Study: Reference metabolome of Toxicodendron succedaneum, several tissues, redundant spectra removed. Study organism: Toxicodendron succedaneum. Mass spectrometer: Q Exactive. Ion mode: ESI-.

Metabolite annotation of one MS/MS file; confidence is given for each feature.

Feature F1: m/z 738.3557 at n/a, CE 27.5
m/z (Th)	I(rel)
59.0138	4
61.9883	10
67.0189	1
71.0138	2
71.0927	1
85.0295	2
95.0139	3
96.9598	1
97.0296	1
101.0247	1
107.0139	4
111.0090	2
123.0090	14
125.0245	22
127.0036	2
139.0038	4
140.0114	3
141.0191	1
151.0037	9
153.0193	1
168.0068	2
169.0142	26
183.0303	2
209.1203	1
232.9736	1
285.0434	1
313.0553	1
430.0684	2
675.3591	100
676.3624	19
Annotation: Unknown.

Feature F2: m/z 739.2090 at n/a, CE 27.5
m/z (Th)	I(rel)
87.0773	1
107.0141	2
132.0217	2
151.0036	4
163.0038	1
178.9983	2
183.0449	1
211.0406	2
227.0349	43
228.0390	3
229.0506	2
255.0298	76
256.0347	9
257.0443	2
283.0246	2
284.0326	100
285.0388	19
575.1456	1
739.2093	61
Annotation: Putatively Clitorin (C33H40O19, [M-H]-): CC1OC(OCC2OC(Oc3c(-c4ccc(O)cc4)oc4cc(O)cc(O)c4c3=O)C(OC3OC(C)C(O)C(O)C3O)C(O)C2O)C(O)C(O)C1O Isomers are not excluded.
Assigned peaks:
183.0449 C12H7O2-
211.0406 C13H7O3-
227.0349 C13H7O4-
229.0506 C13H9O4-
284.0326 C15H8O6-•
739.2093 C33H39O19- (precursor)

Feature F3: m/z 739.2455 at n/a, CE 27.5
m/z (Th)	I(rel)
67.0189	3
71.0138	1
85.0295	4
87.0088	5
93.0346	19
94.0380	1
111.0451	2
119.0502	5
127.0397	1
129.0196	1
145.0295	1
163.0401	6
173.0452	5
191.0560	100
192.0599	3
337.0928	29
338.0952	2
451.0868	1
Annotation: The ion is C34H43O18-. Class: Organooxygen compounds.
Assigned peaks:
87.0088 C3H3O3-
93.0346 C6H5O-
119.0502 C8H7O-
163.0401 C9H7O3-
173.0452 C7H9O5-
191.0560 C7H11O6-
337.0928 C16H17O8-

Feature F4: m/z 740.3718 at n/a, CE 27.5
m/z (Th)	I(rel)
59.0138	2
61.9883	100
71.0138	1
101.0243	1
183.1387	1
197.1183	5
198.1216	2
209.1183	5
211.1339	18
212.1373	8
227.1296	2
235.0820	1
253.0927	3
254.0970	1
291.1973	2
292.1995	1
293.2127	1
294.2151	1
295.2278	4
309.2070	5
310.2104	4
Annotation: No annotation.

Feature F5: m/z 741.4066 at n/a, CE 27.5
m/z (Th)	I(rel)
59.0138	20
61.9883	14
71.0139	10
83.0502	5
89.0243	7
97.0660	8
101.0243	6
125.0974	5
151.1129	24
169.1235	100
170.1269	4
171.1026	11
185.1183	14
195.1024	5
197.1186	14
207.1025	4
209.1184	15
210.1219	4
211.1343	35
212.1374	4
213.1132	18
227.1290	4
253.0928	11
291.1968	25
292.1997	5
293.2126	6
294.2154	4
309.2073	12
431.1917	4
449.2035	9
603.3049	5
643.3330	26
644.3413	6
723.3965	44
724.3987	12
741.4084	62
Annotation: Best ion formula, uncertain: C38H61O14-.
Assigned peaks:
59.0138 C2H3O2-
71.0139 C3H3O2-
83.0502 C5H7O-
89.0243 C3H5O3-
97.0660 C6H9O-
101.0243 C4H5O3-
125.0974 C8H13O-
151.1129 C10H15O-
169.1235 C10H17O2-
171.1026 C9H15O3-
185.1183 C10H17O3-
195.1024 C11H15O3-
197.1186 C11H17O3-
209.1184 C12H17O3-
211.1343 C12H19O3-
213.1132 C11H17O4-
227.1290 C12H19O4-
253.0928 C9H17O8-
291.1968 C18H27O3-
293.2126 C18H29O3-
309.2073 C18H29O4-
431.1917 C20H31O10-
449.2035 C20H33O11-
603.3049 C29H47O13-
643.3330 C32H51O13- loss of C6H10O
723.3965 C38H59O13- loss of H2O
741.4084 C38H61O14- (precursor)

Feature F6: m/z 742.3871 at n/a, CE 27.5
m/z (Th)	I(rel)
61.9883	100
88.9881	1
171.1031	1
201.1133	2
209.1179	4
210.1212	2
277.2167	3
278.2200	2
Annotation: No confident match or formula.

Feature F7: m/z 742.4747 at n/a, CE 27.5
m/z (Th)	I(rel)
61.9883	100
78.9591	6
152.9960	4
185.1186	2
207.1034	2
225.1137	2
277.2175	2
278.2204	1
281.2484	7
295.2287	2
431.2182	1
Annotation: No annotation.

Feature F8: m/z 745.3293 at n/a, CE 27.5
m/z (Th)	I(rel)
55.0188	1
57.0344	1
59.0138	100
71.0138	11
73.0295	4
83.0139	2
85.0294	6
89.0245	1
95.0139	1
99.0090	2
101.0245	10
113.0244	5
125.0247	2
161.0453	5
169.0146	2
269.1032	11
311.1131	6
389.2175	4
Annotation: The ion is C35H53O17-.
Assigned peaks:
59.0138 C2H3O2-
71.0138 C3H3O2-
73.0295 C3H5O2-
85.0294 C4H5O2-
101.0245 C4H5O3-
113.0244 C5H5O3-
161.0453 C6H9O5-
269.1032 C13H17O6-
311.1131 C15H19O7-
